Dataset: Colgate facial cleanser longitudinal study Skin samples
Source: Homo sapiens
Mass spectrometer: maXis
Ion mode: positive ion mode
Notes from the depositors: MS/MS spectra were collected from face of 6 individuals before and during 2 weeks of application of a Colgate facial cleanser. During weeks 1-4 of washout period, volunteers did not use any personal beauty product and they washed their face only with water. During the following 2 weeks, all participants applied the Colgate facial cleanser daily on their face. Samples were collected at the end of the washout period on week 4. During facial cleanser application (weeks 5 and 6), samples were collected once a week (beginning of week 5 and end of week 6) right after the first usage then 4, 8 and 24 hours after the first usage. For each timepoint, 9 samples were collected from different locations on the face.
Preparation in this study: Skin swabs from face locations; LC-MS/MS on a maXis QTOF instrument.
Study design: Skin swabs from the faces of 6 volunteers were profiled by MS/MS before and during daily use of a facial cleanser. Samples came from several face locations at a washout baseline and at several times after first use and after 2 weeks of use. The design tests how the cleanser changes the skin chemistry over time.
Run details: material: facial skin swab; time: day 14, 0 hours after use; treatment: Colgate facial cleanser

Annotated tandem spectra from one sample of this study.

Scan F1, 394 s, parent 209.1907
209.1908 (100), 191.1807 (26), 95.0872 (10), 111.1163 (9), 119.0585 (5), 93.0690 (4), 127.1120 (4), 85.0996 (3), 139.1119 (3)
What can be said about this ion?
Ion C14H25O+, likely [M+H]+ of C14H24O; structure open. Estimated probability 0.94.
Peaks:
  93.0690 C7H9+
  111.1163 C8H15+
  127.1120 C8H15O+
  139.1119 C9H15O+
  191.1807 C14H23+
  209.1908 precursor
Ranked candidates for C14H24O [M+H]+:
  1,4,4,7-tetramethyl-11-oxatricyclo[5.3.1.02,6]undecane, CC1(C)CC2C(C1)C1(C)CCCC2(C)O1 (0.14)
  not listed (0.86)

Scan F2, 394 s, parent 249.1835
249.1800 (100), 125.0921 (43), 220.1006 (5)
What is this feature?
The ion is C14H26NaO2+. Another ion of the same compound would help confirm this. Estimated probability 0.93.
Peaks:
  125.0921 C6H14NaO+
  249.1800 precursor

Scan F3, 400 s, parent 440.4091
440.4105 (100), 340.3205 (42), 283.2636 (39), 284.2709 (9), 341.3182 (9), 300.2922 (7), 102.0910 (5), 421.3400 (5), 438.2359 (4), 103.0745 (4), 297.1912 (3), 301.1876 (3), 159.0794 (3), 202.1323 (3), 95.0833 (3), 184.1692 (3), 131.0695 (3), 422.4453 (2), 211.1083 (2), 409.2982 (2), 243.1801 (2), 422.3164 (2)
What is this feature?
Ion C27H54NO3+, likely [M+H]+ of C27H53NO3; structure open. Class: Fatty Acyls. Estimated probability 0.91.
Peaks:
  102.0910 C5H12NO+
  103.0745 C5H11O2+
  131.0695 C6H11O3+
  184.1692 C11H22NO+
  283.2636 C18H35O2+
  340.3205 C21H42NO2+
  341.3182 C25H41+
  440.4105 precursor
Ranked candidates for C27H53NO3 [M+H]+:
  CCCCCCCCCCCCCCCC(=O)OCCN1C(C)(C)CC(O)CC1(C)C (in silico) (0.21)
  not listed (0.79)

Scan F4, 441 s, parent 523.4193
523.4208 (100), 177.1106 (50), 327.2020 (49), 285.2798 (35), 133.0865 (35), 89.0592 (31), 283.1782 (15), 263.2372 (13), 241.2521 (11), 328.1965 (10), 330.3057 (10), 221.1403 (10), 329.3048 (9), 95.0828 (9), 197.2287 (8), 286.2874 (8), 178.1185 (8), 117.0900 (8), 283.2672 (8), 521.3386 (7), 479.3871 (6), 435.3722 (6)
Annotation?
Ion C28H59O8+, likely [M+H]+ of C28H58O8; structure open. Estimated probability 0.90.
Peaks:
  117.0900 C6H13O2+
  241.2521 C16H33O+
  263.2372 C18H31O+
  285.2798 C18H37O2+
  327.2020 C14H31O8+
  329.3048 C20H41O3+
  523.4208 precursor
Ranked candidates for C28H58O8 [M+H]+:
  CCCCCCCCCCCCCCOCCOCCOCCOCCOCCOCCOCCO (0.45)
  not listed (0.55)

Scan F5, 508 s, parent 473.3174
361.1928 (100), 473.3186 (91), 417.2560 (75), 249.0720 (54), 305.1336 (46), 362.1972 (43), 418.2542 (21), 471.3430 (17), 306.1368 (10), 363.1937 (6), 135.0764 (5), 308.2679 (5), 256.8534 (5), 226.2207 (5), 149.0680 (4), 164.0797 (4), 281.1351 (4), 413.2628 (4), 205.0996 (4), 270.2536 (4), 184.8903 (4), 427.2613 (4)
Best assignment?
Ion C29H46O3P+, likely [M+H]+ of C29H45O3P; structure open. Class: Benzene and substituted derivatives. Estimated probability 0.91.
Peaks:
  361.1928 C21H30O3P+
  417.2560 C25H38O3P+
  473.3186 precursor
Ranked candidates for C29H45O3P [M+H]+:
  CC(C)(C)c1ccc(OP(C)(=O)Oc2ccc(C(C)(C)C)cc2C(C)(C)C)c(C(C)(C)C)c1 (0.25)
  bis(2,4-ditert-butylphenyl) methyl phosphite, COP(Oc1ccc(C(C)(C)C)cc1C(C)(C)C)Oc1ccc(C(C)(C)C)cc1C(C)(C)C (0.14)
  Cc1cc(C(C)(C)C)c(OP(O)Oc2ccc(C(C)(C)C)cc2C(C)(C)C)c(C(C)(C)C)c1 (0.11)
  not listed (0.50)
